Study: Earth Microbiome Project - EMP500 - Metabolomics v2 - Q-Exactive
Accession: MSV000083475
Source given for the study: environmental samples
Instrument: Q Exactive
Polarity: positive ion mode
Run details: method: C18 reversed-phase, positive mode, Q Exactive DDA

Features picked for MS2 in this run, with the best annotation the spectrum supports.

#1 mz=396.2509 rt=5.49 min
strong (>30%): 224.2374 [C15H30N+] 242.2471 [C15H32NO+]
medium (5-30%): 378.2864 378.2390 [C18H37NO5P+ loss of H2O] 143.0857 [C11H11+] 396.2508 [precursor] 226.1664 314.2193 77.0058 296.2088
Result: Best ion formula, uncertain: C18H39NO6P+.

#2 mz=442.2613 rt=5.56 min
strong (>30%): 303.2318 [C20H31O2+] 95.0855 [C7H11+] 132.0112 [C4H6NO2S+] 424.2515 [C23H38NO4S+ loss of H2O] 122.0270 [C3H8NO2S+]
medium (5-30%): 109.1012 [C8H13+] 353.2151 [C20H33O3S+ loss of C3H7NO2] 81.0700 [C6H9+] 123.1170 [C9H15+] 406.2402 [C23H36NO3S+ loss of 2 H2O]
Result: Ion C23H40NO5S+, likely [M+H]+ of C23H39NO5S; structure open.

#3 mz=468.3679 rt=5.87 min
strong (>30%): 397.3100 [C27H41O2+ loss of H9NO3] 415.3201 [C27H43O3+ loss of 2 H2O + NH3]
medium (5-30%): 296.2557 88.0393 147.1165 [C11H15+] 213.1632 [C16H21+] 145.1011 [C11H13+] 155.0099 287.2002 159.1169 [C12H15+]
Result: The ion is C27H50NO5+. Likely class: Steroids and steroid derivatives.

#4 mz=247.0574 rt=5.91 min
strong (>30%): 98.9841 [H4O4P+] 173.0208 [C3H10O6P+ loss of C3H6O2]
medium (5-30%): 124.0868 161.0961 159.1165 75.0443 [C3H7O2+]
weak (<5%): 247.0577 [precursor] 121.1009 201.1270 81.0700
Result: The ion is C6H16O8P+. Another ion of the same compound would help confirm this.

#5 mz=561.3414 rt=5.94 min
strong (>30%): 121.1010 [C9H13+] 164.0831 [C10H12O2+•] 189.1636 [C14H21+] 95.0491 [C6H7O+] 133.1011 [C10H13+] 205.1585 [C14H21O+] 109.1011 [C8H13+] 159.1167 [C12H15+] 147.1166 [C11H15+] 337.1640 [C18H25O6+]
Result: The ion is C32H49O8+.
Structure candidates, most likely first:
  Cochlioquinol iii, CCC(C)C(O)C(C)C1=C(CC(C)=O)C(=O)C2=C(OC3(C)CCC4OC(C(C)(C)O)CCC4(C)C3C2O)C1(O)OC as [M+H-H2O]+ 0.08
  CC(=O)OC1CC2C3(C)CCC(OC(=O)CC(=O)O)C(C)(C)C3CCC2(C)C2(C)CCC(C3(C)CCC(=O)O3)C12 as [M+H]+ 0.03
  other 0.89

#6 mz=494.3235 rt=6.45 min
strong (>30%): 58.0655 [C3H8N+]
medium (5-30%): 339.2900 [C21H39O3+] 86.0600 [C4H8NO+] 155.0105 [C3H8O5P+] 76.0759 [C3H10NO+] 88.0395 [C3H6NO2+] 98.9843 [H4O4P+]
weak (<5%): 152.0560 81.0700 [C6H9+] 476.3026
Result: Ion C24H49NO7P+, likely [M+H]+ of C24H48NO7P; structure open.
Structure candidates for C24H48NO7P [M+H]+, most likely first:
  CCCCCCCCC=CCCCCCCCC(=O)OCC(O)COP(=O)(O)OCCNC (in silico) 0.19
  other 0.81

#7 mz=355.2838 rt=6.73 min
strong (>30%): 355.2832 [precursor] 81.0699 [C6H9+] 95.0855 [C7H11+] 71.0857 [C5H11+] 109.1011 [C8H13+] 67.0545 [C5H7+] 69.0702 [C5H9+] 83.0857 [C6H11+] 97.1012 [C7H13+] 57.0703 [C4H9+]
Result: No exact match. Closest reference: MG 16:1 ([M+H-H2O]+ 311.2581), shifted by +44.0262 (+C2H4O). That gives C21H39O4+. The formula is firmer than the structure.

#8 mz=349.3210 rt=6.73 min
strong (>30%): 331.3103 [C22H39N2+ loss of H2O] 349.3209 [precursor] 149.1072 [C9H13N2+]
weak (<5%): 89.0598 133.0860
Result: Ion C22H41N2O+, likely [M+H]+ of C22H40N2O; structure open.

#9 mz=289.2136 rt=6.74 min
strong (>30%): 289.2137 [precursor] 73.0650 [C4H9O+]
medium (5-30%): 55.0547 [C4H7+] 109.1012 [C8H13+] 90.9763 95.0855 [C7H11+]
weak (<5%): 149.1317 [C11H17+] 81.0700 [C6H9+] 135.1160 [C10H15+] 69.0700 [C5H9+]
Result: The ion is C17H30NaO2+. Another ion of the same compound would help confirm this.

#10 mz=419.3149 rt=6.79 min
strong (>30%): 309.2574 [C23H33+] 355.2631 [C24H35O2+ loss of C2H8O2] 145.1011 [C11H13+]
medium (5-30%): 337.2522 [C24H33O+ loss of C2H10O3] 373.2743 [C24H37O3+ loss of C2H6O] 149.1327 [C11H17+] 383.2953 [C26H39O2+ loss of 2 H2O] 199.1480 [C15H19+] 215.1792 [C16H23+] 147.1166 [C11H15+]
Result: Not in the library, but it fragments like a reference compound (CC(CCC(=O)OCCCO)C1CCC2C3CCC4CC(O)CCC4(C)C3CC(=O)C12C) offset by -30.0106 = -CH2O. That gives C26H42O4 ([M+H]+).

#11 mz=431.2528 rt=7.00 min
strong (>30%): 431.2526 [precursor]
medium (5-30%): 205.0235 [C5H11NaO5P+] 323.2558 [C18H36NaO3+] 148.9974 [C2H7NaO4P+]
weak (<5%): 385.2103 [C18H35NaO5P+ loss of C2H6O] 367.3023 166.0528 74.0237 375.8746 89.0600 [C4H9O2+]
Result: Ion C20H41NaO6P+, likely [M+Na]+ of C20H41O6P; structure open.

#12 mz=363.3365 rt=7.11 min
strong (>30%): 345.3262 [C23H41N2+ loss of H2O] 363.3368 [precursor] 149.1072 [C9H13N2+]
weak (<5%): 86.0602
Result: Ion C23H43N2O+, likely [M+H]+ of C23H42N2O; structure open.
